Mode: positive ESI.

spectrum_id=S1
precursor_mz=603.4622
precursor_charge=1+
  [79.054 17] (C6H7+)
  [81.070 27] (C6H9+)
  [83.086 14] (C6H11+)
  [91.054 28] (C7H7+)
  [93.070 14] (C7H9+)
  [95.086 30] (C7H11+)
  [105.070 15] (C8H9+)
  [109.065 19] (C7H9O+)
  [109.101 15] (C8H13+)
  [117.070 27] (C9H9+)
  [119.086 20] (C9H11+)
  [129.070 11] (C10H9+)
  [131.086 26] (C10H11+)
  [143.086 21] (C11H11+)
  [145.101 42] (C11H13+)
  [147.081 43] (C10H11O+)
  [157.101 22] (C12H13+)
  [159.117 16] (C12H15+)
  [161.096 16] (C11H13O+)
  [183.117 12] (C14H15+)
  [201.127 19] (C14H17O+)
  [217.159 30] (C15H21O+)
  [237.164 12] (C18H21+)
  [255.174 20] (C18H23O+)
  [273.185 100] (C18H25O2+)
  [313.274 89] (C19H37O3+)
  [347.223 41] (C21H31O4+)
  [585.450 32] (C37H61O5+ (H2O lost))
Call: Ion formula C37H63O6+; adduct and structure open. Observed at 5.9 min.

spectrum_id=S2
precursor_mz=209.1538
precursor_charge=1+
  [79.054 19] (C6H7+)
  [81.070 90] (C6H9+)
  [83.086 12] (C6H11+)
  [91.054 11] (C7H7+)
  [93.070 33] (C7H9+)
  [95.086 100] (C7H11+)
  [97.065 17] (C6H9O+)
  [105.070 9] (C8H9+)
  [107.086 43] (C8H11+)
  [109.065 7] (C7H9O+)
  [109.101 19] (C8H13+)
  [111.081 9] (C7H11O+ (C6H10O lost))
  [114.091 11]
  [117.070 7]
  [121.101 19]
  [131.086 32] (C10H11+ (C3H10O2 lost))
  [133.101 8] (C10H13+ (C3H8O2 lost))
  [135.081 7] (C9H11O+ (C4H10O lost))
  [145.101 7] (C11H13+ (C2H8O2 lost))
  [147.117 17] (C11H15+ (C2H6O2 lost))
  [149.096 13] (C10H13O+ (C3H8O lost))
  [149.133 24] (C11H17+ (C2H4O2 lost))
  [163.149 18] (C12H19+ (CH2O2 lost))
  [166.123 9]
  [173.133 67] (C13H17+ (2 H2O lost))
  [174.136 18]
  [191.143 28] (C13H19O+ (H2O lost))
  [209.154 82] (C13H21O2+ precursor)
Call: Ion formula C13H21O2+; adduct and structure open. Observed at 5.8 min.

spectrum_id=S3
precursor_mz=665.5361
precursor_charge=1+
  [81.070 8] (C6H9+)
  [95.086 9] (C7H11+)
  [99.080 5] (C6H11O+)
  [105.070 8] (C8H9+)
  [109.101 4]
  [119.085 4]
  [145.101 3]
  [159.118 3]
  [163.112 4]
  [165.127 31] (C11H17O+)
  [177.128 4]
  [289.252 16] (C20H33O+)
  [313.273 34] (C19H37O3+)
  [317.248 100] (C21H33O2+)
  [335.259 38] (C21H35O3+)
  [373.274 4]
  [391.286 10] (C24H39O4+)
  [629.519 3]
  [647.527 18] (C40H71O6+ (H2O lost))
Call: Best ion formula, uncertain: C40H73O7+. Observed at 6.6 min.

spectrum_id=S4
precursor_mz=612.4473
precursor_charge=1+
  [79.054 4] (C6H7+)
  [81.070 12] (C6H9+)
  [91.054 5] (C7H7+)
  [95.050 5] (C6H7O+)
  [95.086 9] (C7H11+)
  [105.070 5] (C8H9+)
  [107.049 6] (C7H7O+)
  [107.085 7] (C8H11+)
  [109.101 4] (C8H13+)
  [117.070 6] (C9H9+)
  [121.065 10] (C8H9O+)
  [131.086 12] (C10H11+)
  [133.101 5] (C10H13+)
  [145.101 6] (C11H13+)
  [149.096 16] (C10H13O+)
  [169.102 5] (C13H13+)
  [183.117 5] (C14H15+)
  [201.127 13] (C14H17O+)
  [211.111 6] (C15H15O+)
  [219.137 5]
  [226.181 4] (C13H24NO2+)
  [229.123 15] (C15H17O2+)
  [247.133 39] (C15H19O3+)
  [265.144 4] (C15H21O4+)
  [313.274 100] (C19H37O3+)
  [321.169 5] (C18H25O5+)
  [339.181 20] (C18H27O6+)
  [577.411 23] (C34H57O7+ (H2O + NH3 lost))
Call: Ion C34H62NO8+, likely [M+NH4]+ of C34H58O8; structure open. Observed at 5.8 min.

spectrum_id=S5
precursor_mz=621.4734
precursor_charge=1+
  [79.054 12] (C6H7+)
  [81.070 94] (C6H9+)
  [85.102 6] (C6H13+)
  [93.070 10] (C7H9+)
  [95.086 22] (C7H11+)
  [107.086 5] (C8H11+)
  [109.065 93] (C7H9O+)
  [109.101 10] (C8H13+)
  [119.086 6] (C9H11+)
  [121.101 7]
  [131.086 9] (C10H11+)
  [135.081 5] (C9H11O+)
  [135.116 6] (C10H15+)
  [149.097 7] (C10H13O+)
  [161.096 8] (C11H13O+)
  [163.113 7] (C11H15O+)
  [169.814 7]
  [273.185 100] (C18H25O2+)
  [291.194 11] (C18H27O3+)
  [313.273 78] (C19H37O3+)
  [328.082 6]
  [347.223 24] (C21H31O4+)
  [369.822 6]
  [603.464 29] (C37H63O6+ (H2O lost))
Call: Ion formula C37H65O7+; adduct and structure open. Class: Fatty Acyls. Observed at 5.9 min.

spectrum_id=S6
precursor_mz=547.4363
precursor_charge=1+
  [79.054 41] (C6H7+)
  [81.070 73] (C6H9+)
  [83.086 27] (C6H11+)
  [85.101 20] (C6H13+)
  [91.054 36] (C7H7+)
  [93.070 44] (C7H9+)
  [95.086 84] (C7H11+)
  [97.101 10] (C7H13+)
  [105.070 22] (C8H9+)
  [107.086 12] (C8H11+)
  [109.101 32] (C8H13+)
  [117.070 8] (C9H9+)
  [119.086 33] (C9H11+)
  [120.110 5]
  [121.101 31]
  [131.085 25] (C10H11+)
  [133.092 5]
  [133.101 31] (C10H13+)
  [147.116 5]
  [157.102 5]
  [173.132 7] (C13H17+)
  [189.164 11] (C14H21+)
  [199.147 6]
  [217.159 9] (C15H21O+)
  [307.069 6]
  [311.259 10] (C19H35O3+)
  [313.273 7] (C19H37O3+)
  [547.437 100] (C34H59O5+ precursor)
Call: Ion formula C34H59O5+; adduct and structure open. Observed at 6.1 min.

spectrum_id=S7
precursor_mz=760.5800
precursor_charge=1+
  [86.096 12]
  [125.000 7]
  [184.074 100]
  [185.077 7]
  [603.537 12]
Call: No confident match or formula. Observed at 7.2 min.

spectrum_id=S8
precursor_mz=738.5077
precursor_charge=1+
  [79.054 10] (C6H7+)
  [81.070 27] (C6H9+)
  [83.086 4] (C6H11+)
  [91.054 5] (C7H7+)
  [93.070 15] (C7H9+)
  [95.086 20] (C7H11+)
  [101.071 6]
  [105.070 5] (C8H9+)
  [107.086 7] (C8H11+)
  [109.101 10] (C8H13+)
  [119.085 5] (C9H11+)
  [120.966 31]
  [121.101 12]
  [123.117 5] (C9H15+)
  [133.101 4] (C10H13+)
  [134.982 6]
  [135.117 6] (C10H15+)
  [164.008 32]
  [306.279 4]
  [575.499 8]
  [597.487 100] (C39H65O4+)
  [626.523 6]
  [695.461 9]
  [738.514 15] (C41H73NO8P+ precursor)
Call: Ion formula C41H73NO8P+; adduct and structure open. Class: Glycerophospholipids. Observed at 7.7 min.

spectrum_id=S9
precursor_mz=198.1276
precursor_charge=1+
  [91.054 100] (C7H7+)
  [106.065 4]
  [115.964 12]
  [133.975 3]
  [181.101 7] (C14H13+ (NH3 lost))
  [198.128 15] (C14H16N+ precursor)
Call: Ion formula C14H16N+; adduct and structure open. Class: Benzene and substituted derivatives. Observed at 7.7 min.

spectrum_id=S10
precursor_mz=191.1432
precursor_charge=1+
  [79.054 10] (C6H7+)
  [81.070 12] (C6H9+)
  [91.055 9] (C7H7+)
  [93.070 22] (C7H9+ (C6H10O lost))
  [95.086 15] (C7H11+ (C6H8O lost))
  [97.065 4] (C6H9O+ (C7H10 lost))
  [105.070 6] (C8H9+ (C5H10O lost))
  [107.086 30] (C8H11+ (C5H8O lost))
  [110.071 3]
  [117.070 4] (C9H9+ (C4H10O lost))
  [119.085 4] (C9H11+ (C4H8O lost))
  [121.101 4]
  [131.086 35] (C10H11+ (C3H8O lost))
  [136.155 3]
  [145.102 10] (C11H13+ (C2H6O lost))
  [147.117 19] (C11H15+ (C2H4O lost))
  [163.148 5] (C12H19+ (CO lost))
  [166.168 3]
  [173.133 81] (C13H17+ (H2O lost))
  [191.143 100] (C13H19O+ precursor)
Call: Ion formula C13H19O+; adduct and structure open. Observed at 5.8 min.

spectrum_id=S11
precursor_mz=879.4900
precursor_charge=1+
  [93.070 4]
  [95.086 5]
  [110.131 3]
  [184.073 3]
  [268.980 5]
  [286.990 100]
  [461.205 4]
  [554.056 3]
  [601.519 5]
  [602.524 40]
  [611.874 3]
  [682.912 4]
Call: Not annotated. Observed at 7.7 min.

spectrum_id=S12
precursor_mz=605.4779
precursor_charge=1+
  [79.054 10] (C6H7+)
  [81.070 46] (C6H9+)
  [83.086 8] (C6H11+)
  [85.102 8] (C6H13+)
  [91.054 22] (C7H7+)
  [93.070 8] (C7H9+)
  [95.086 23] (C7H11+)
  [105.070 19] (C8H9+)
  [107.086 9] (C8H11+)
  [109.065 23] (C7H9O+)
  [109.101 11] (C8H13+)
  [119.086 24] (C9H11+)
  [123.117 7] (C9H15+)
  [131.086 10] (C10H11+)
  [133.101 12] (C10H13+)
  [145.102 12] (C11H13+)
  [147.117 31] (C11H15+)
  [149.097 8] (C10H13O+)
  [159.117 9] (C12H15+)
  [175.149 7] (C13H19+)
  [179.144 8] (C12H19O+)
  [219.175 24] (C15H23O+)
  [257.191 33] (C18H25O+)
  [275.201 62] (C18H27O2+)
  [313.273 100] (C19H37O3+)
  [349.237 22] (C21H33O4+)
  [587.463 22]
  [605.475 11] (C37H65O6+ precursor)
Call: Ion formula C37H65O6+; adduct and structure open. Observed at 6.1 min.

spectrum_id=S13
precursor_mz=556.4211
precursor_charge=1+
  [79.055 4]
  [81.070 5] (C6H9+)
  [83.086 8] (C6H11+)
  [93.070 4]
  [95.086 15] (C7H11+)
  [107.086 4]
  [109.101 4] (C8H13+)
  [119.086 4]
  [121.101 4]
  [135.117 29] (C10H15+)
  [145.101 11] (C11H13+)
  [163.112 44] (C11H15O+)
  [181.122 8] (C11H17O2+)
  [227.128 73] (C12H19O4+)
  [283.154 39] (C15H23O5+)
  [313.273 100] (C19H37O3+)
  [521.383 53] (C31H53O6+ (H2O + NH3 lost))
Call: Ion C31H58NO7+, likely [M+NH4]+ of C31H54O7; structure open. Class: Glycerolipids. Observed at 5.8 min.

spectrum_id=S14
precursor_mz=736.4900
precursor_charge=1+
  [79.054 14] (C6H7+)
  [81.070 20] (C6H9+)
  [85.101 3]
  [93.070 18] (C7H9+)
  [95.086 19] (C7H11+)
  [99.880 3]
  [107.086 6] (C8H11+)
  [109.101 6] (C8H13+)
  [117.070 3]
  [120.966 84]
  [121.101 15]
  [131.086 3]
  [134.982 7] (CH5NaO4P+)
  [135.117 4]
  [145.998 3]
  [164.008 100] (C2H8NNaO4P+)
  [173.133 3]
  [184.073 11]
  [335.256 4]
  [516.102 3]
  [573.490 19] (C37H65O4+)
  [595.472 99]
  [624.503 10]
  [693.446 23] (C37H67NaO8P+ (C2H5N lost))
Call: Ion formula C39H72NNaO8P+; adduct and structure open. Class: Glycerophospholipids. Observed at 7.7 min.

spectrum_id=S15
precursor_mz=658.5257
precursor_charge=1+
  [79.055 10] (C6H7+)
  [81.070 24] (C6H9+)
  [83.086 12] (C6H11+)
  [85.101 11] (C6H13+)
  [91.054 9] (C7H7+)
  [93.070 16] (C7H9+)
  [95.086 28] (C7H11+)
  [105.070 16] (C8H9+)
  [107.086 13] (C8H11+)
  [109.101 13] (C8H13+)
  [119.086 12] (C9H11+)
  [121.101 10]
  [123.117 9] (C9H15+)
  [131.086 9] (C10H11+)
  [133.102 15] (C10H13+)
  [145.101 9] (C11H13+)
  [147.117 11] (C11H15+)
  [159.117 11] (C12H15+)
  [257.190 10] (C18H25O+)
  [269.174 11] (C15H25O4+)
  [275.201 36] (C18H27O2+)
  [309.205 10] (C18H29O4+)
  [313.274 100] (C19H37O3+)
  [349.238 14] (C21H33O4+)
  [507.405 28]
  [547.437 41] (C34H59O5+)
  [587.469 23] (C37H63O5+ (H9NO3 lost))
  [605.478 13] (C37H65O6+ (2 H2O + NH3 lost))
Call: Ion C37H72NO8+, likely [M+NH4]+ of C37H68O8; structure open. Observed at 5.8 min.

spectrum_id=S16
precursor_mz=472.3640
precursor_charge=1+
  [81.070 40] (C6H9+)
  [83.086 6] (C6H11+)
  [93.070 4] (C7H9+)
  [95.086 40] (C7H11+)
  [97.101 11] (C7H13+)
  [107.086 5] (C8H11+)
  [109.102 24] (C8H13+)
  [121.102 6]
  [123.117 18] (C9H15+)
  [135.117 12] (C10H15+)
  [137.133 13] (C10H17+)
  [149.133 4] (C11H17+)
  [151.149 5] (C11H19+)
  [177.165 4]
  [179.179 3]
  [184.022 3]
  [189.162 3]
  [273.258 21]
  [291.268 100] (C20H35O+)
  [335.295 11] (C22H39O2+)
  [351.290 5] (C22H39O3+)
Call: Ion C26H50NO6+, likely [M+NH4]+ of C26H46O6; structure open. Observed at 5.8 min.

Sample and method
Sample origin: Cucumis melo
Mass spectrometer: Q Exactive
Preparation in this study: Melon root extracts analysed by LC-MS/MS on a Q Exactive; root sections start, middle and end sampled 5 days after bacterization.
Material: root, middle section
Time: 5 days
Study: bacterized roots
Tags: Bacterized melon roots
